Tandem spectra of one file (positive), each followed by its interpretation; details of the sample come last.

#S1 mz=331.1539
55.021 4
99.044 100 C5H7O2+
113.069 1
117.049 1
121.065 7 C8H9O+
147.079 1
149.047 1
149.058 4
157.062 1
175.088 2
193.086 24 C11H13O3+
231.119 6
237.109 29
313.199 11
ID: C19H23O5+; most likely C19H22O5 as [M+H]+. No structure assigned. (p = 0.99). RT 1291 s.
Candidates for C19H22O5 [M+H]+, with the chance of each: 21% O=C(CCOCCOc1ccccc1)OCCOc1ccccc1 (in silico) | 79% not listed

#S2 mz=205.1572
95.084 3
98.974 5
107.085 3
128.955 4
131.090 13
133.101 2
145.102 20 C11H13+
146.994 2
147.113 5
149.023 25
149.134 5 C11H17+
158.983 11
159.042 3
159.113 6
159.120 16
159.977 6
161.130 31
163.108 3
186.991 3
187.111 4
187.147 92 C14H19+
205.159 100 C14H21O+ precursor
ID: Composition C14H21O+; not identified further. Possibly formed in the source. (p = 0.93). RT 1186 s.

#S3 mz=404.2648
55.025 2
59.052 2
69.077 1
113.060 25 C6H9O2+
113.084 3
141.091 100 C8H13O2+
199.133 6 C11H19O3+
257.166 11
269.993 2
404.264 3 C20H38NO7+ precursor
ID: C20H38NO7+; most likely C20H34O7 as [M+NH4]+. No structure assigned. (p = 0.94). RT 1298 s.
Candidates for C20H34O7 [M+NH4]+, with the chance of each: 13% C=CC(=O)OC(C)COC(C)COC(C)COC(C)CC(C)OC(=O)C=C (in silico) | 87% not listed

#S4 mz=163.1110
61.030 1
75.045 1
89.060 7
93.042 1
93.068 1
101.097 1
105.070 2 C8H9+
107.079 1
117.035 1
117.072 1
117.090 2
119.083 1
121.065 5 C8H9O+
121.099 1
123.080 4 C8H11O+
135.080 13 C9H11O+
135.116 3 C10H15+
145.064 2
145.100 1 C11H13+
147.074 2
163.111 100 C11H15O+ precursor
ID: Composition C11H15O+; not identified further. (p = 1.00). RT 1243 s.

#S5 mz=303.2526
57.073 3
69.072 2
71.086 3 C5H11+
81.070 2 C6H9+
83.089 1
85.104 3
95.087 5 C7H11+
97.101 1 C7H13+
109.103 4
111.120 1
123.112 4
137.138 4
157.046 2
193.193 4
211.207 35 C14H27O+
229.216 7 C14H29O2+
245.087 3
247.146 2
257.249 5
262.042 2
285.121 2
285.242 100 C17H33O3+
ID: C17H34O4, [M+H]+: MG 14:0 or an isomer (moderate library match). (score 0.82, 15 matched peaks). RT 1322 s.

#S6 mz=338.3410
81.072 2
109.102 2 C8H13+
111.117 2 C8H15+
135.121 2
139.115 2
149.135 4
151.149 2 C11H19+
156.126 2
163.147 2 C12H19+
167.144 2 C11H19O+
170.155 2 C10H20NO+
177.163 2 C13H21+
219.208 2
223.199 2
226.220 3
240.232 2 C15H30NO+
254.271 2
261.264 2
282.284 2
303.302 15 C22H39+
321.313 26 C22H41O+
338.341 100 C22H44NO+ precursor
ID: Composition C22H44NO+; not identified further. (p = 1.00). RT 1539 s.

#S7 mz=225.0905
105.034 1
165.069 11 C13H9+
197.095 64 C14H13O+
225.091 100 C15H13O2+ precursor
ID: Composition C15H13O2+; not identified further. (p = 1.00). RT 1200 s.
Candidates for C15H14O3 [M+H-H2O]+, with the chance of each: 49% methyl 2-hydroxy-2,2-diphenylacetate, COC(=O)C(O)(c1ccccc1)c1ccccc1 | 51% not listed

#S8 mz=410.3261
175.137 2
201.159 1
215.169 2
243.208 4
247.170 2
321.255 5 C24H33+
339.255 2
339.276 11
357.277 100 C24H37O2+
357.315 3
375.288 6 C24H39O3+
410.322 5 C24H44NO4+ precursor
ID: ChenoDeoxyCholic acid, CC(CCC(=O)O)C1CCC2C3C(O)CC4CC(O)CCC4(C)C3CCC12C or a close isomer (C24H40O4, [M+NH4]+). (p = 0.92). RT 1171 s.
Candidates for C24H40O4 [M+NH4]+, with the chance of each: 30% Deoxycholic acid, CC(CCC(=O)O)C1CCC2C3CCC4CC(O)CCC4(C)C3CC(O)C12C | 11% ChenoDeoxyCholic acid, CC(CCC(=O)O)C1CCC2C3C(O)CC4CC(O)CCC4(C)C3CCC12C | 9% Hyodeoxycholic acid, CC(CCC(=O)O)C1CCC2C3CC(O)C4CC(O)CCC4(C)C3CCC12C | 5% 11beta,12beta-Dihydroxy-5beta-cholan-24-oic Acid, CC(CCC(=O)O)C1CCC2C3CCC4CCCCC4(C)C3C(O)C(O)C12C | 5% CC(CCC(=O)O)C1CCC2C3CCC4CC(O)CCC4(C)C3C(O)CC12C | 40% not listed

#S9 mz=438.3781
89.061 8
89.071 2
133.085 25
151.102 2
151.107 2
177.107 16
195.128 4
239.150 100 C10H23O6+
350.022 2
351.125 59
351.149 10
369.131 6
369.150 14
379.100 4
392.151 7
412.271 2
421.339 5
421.359 4
421.371 7
438.382 3 C23H52NO6+ precursor
ID: C23H52NO6+; most likely C23H48O6 as [M+NH4]+. No structure assigned. (p = 0.95). RT 1368 s.
Candidates for C23H48O6 [M+NH4]+, with the chance of each: 11% 2-[2-[2-[2-(2-tridecoxyethoxy)ethoxy]ethoxy]ethoxy]ethanol, CCCCCCCCCCCCCOCCOCCOCCOCCOCCO | 9% CCCCCCCCCCCC(C)OCCOCCOCCOCCOCCO (in silico) | 80% not listed

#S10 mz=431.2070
69.045 3
119.091 2
129.055 5 C6H9O3+
133.064 100 C9H9O+
147.067 6
151.071 6
261.107 2
267.020 3
279.129 18
279.154 4
297.127 18 C22H17O+
297.153 2
305.185 6
343.016 4
343.145 2
413.076 12
ID: Composition C24H31O7+; not identified further. Another ion of the same compound would help confirm this. (p = 0.92). RT 1176 s.

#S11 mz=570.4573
89.060 14 C4H9O2+
133.088 29
175.092 1
177.113 27 C8H17O4+
195.137 1
221.143 8
239.143 2
265.172 1
283.171 3
283.186 1
327.203 11 C14H31O8+
371.229 100 C16H35O9+
553.439 2
570.460 12 C29H64NO9+ precursor
ID: Composition C29H64NO9+; not identified further. (p = 0.96). RT 1363 s.

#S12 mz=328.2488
109.101 6 C8H13+
133.101 8 C10H13+
137.096 21 C9H13O+
163.109 4
171.100 6
179.098 4
185.115 6
209.158 4
223.133 6
239.007 7
239.179 4 C18H23+
239.197 4
250.975 5
257.188 14 C18H25O+
265.207 6
267.987 4
275.198 76 C18H27O2+
281.999 6
283.005 14
293.209 100 C18H29O3+
310.245 4
311.221 38 C18H31O4+
ID: Composition C18H34NO4+; not identified further. (p = 0.96). RT 1176 s.

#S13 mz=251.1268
99.080 3
109.106 3
121.027 12 C7H5O2+
135.116 7 C10H15+
139.037 42 C7H7O3+
149.023 100 C8H5O3+
163.068 7
177.054 55 C10H9O3+
177.102 4
205.053 3
205.085 11 C12H13O3+
205.131 3
209.094 3
217.141 19
219.154 19
223.109 3
223.150 3
231.157 6
233.114 2
233.138 19
233.182 5
233.219 2
ID: C14H19O4+; most likely C14H18O4 as [M+H]+. No structure assigned. (p = 0.92). RT 1238 s.

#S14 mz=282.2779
83.087 3 C6H11+
95.088 2
97.102 2 C7H13+
111.117 3 C8H15+
114.094 2
121.101 1 C9H13+
125.097 3 C8H13O+
125.133 2 C9H17+
135.118 3 C10H15+
149.133 4 C11H17+
153.124 2
156.137 2 C9H18NO+
163.146 4
198.187 2 C12H24NO+
212.191 2
226.211 2
241.157 1
247.241 17 C18H31+
264.217 1
265.252 19 C18H33O+
266.015 1
282.279 100 C18H36NO+ precursor
ID: Composition C18H36NO+; not identified further. (p = 0.99). RT 1418 s.

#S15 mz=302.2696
71.089 1
88.075 14 C4H10NO+
106.086 6 C4H12NO2+
241.215 28 C15H29O2+
241.224 11
284.165 4
284.260 2 C17H34NO2+
302.266 100 C17H36NO3+ precursor
ID: C17H36NO3+; most likely C17H35NO3 as [M+H]+. No structure assigned. (p = 0.92). RT 1183 s.
Candidates for C17H35NO3 [M+H]+, with the chance of each: 41% N,N-bis(2-hydroxyethyl)tridecanamide, CCCCCCCCCCCCC(=O)N(CCO)CCO | 19% 2-(2-hydroxyethylamino)ethyl tridecanoate, CCCCCCCCCCCCC(=O)OCCNCCO | 40% not listed

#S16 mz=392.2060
99.045 21 C5H7O2+
121.062 13
149.021 5
149.050 1
149.062 4
150.024 3
165.088 19
175.074 6 C11H11O2+
193.091 6
237.110 100 C13H17O4+
280.156 4
281.138 15 C15H21O5+
284.070 2
375.177 31 C21H27O6+
375.198 4
392.211 4 C21H30NO6+ precursor
ID: C21H30NO6+; most likely C21H26O6 as [M+NH4]+. No structure assigned. (p = 0.97). RT 1288 s.
Candidates for C21H26O6 [M+NH4]+, with the chance of each: 15% O=C(CCOCCOc1ccccc1)OCCOCCOc1ccccc1 (in silico) | 85% not listed

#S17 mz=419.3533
57.074 6
85.098 1
99.118 3
107.049 100 C7H7O+
121.066 9 C8H9O+
121.076 2
149.059 64 C9H9O2+
167.071 24 C9H11O3+
ID: C27H47O3+; most likely C27H46O3 as [M+H]+. No structure assigned. (p = 0.95). RT 1761 s.
Candidates for C27H46O3 [M+H]+, with the chance of each: 20% octadecyl 3-(4-hydroxyphenyl)propanoate, CCCCCCCCCCCCCCCCCCOC(=O)CCc1ccc(O)cc1 | 12% octadecyl 3-(2-hydroxyphenyl)propanoate, CCCCCCCCCCCCCCCCCCOC(=O)CCc1ccccc1O | 4% decyl 3-(3,5-ditert-butyl-4-hydroxyphenyl)propanoate, CCCCCCCCCCOC(=O)CCc1cc(C(C)(C)C)c(O)c(C(C)(C)C)c1 | 3% 3-(4-octadecoxyphenyl)propanoic acid, CCCCCCCCCCCCCCCCCCOc1ccc(CCC(=O)O)cc1 | 61% not listed

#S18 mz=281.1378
69.035 6 C4H5O+
83.052 2
107.087 13 C8H11+
111.043 7 C6H7O2+
119.076 3
119.090 4
129.056 13 C6H9O3+
135.079 100 C9H11O+
136.084 3
147.068 15
151.023 5
181.092 5
263.159 4
263.196 8
265.024 2
281.138 54 C15H21O5+ precursor
ID: Composition C15H21O5+; not identified further. (p = 0.99). RT 1197 s.
Candidates for C15H22O6 [M+H-H2O]+, with the chance of each: 10% Cc1ccc(C2OC(CO)C(O)C(C(O)CO)O2)cc1C | 5% Cc1ccc(C2OCC(O)C(C(O)C(O)CO)O2)cc1C | 85% not listed

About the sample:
Acquired on: TripleTOF 5600
Preparation in this study: Cell-free supernatant lyophilized, extracted with cold acetone, resuspended in water:acetonitrile 95:5. Phenyl-Hexyl nanoLC, TripleTOF 5600+ ESI positive, data-dependent acquisition.
Material: culture medium
Treatment: 5.13 M NaCl
Method: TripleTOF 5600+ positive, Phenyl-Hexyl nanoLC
Run type: medium control
Dataset: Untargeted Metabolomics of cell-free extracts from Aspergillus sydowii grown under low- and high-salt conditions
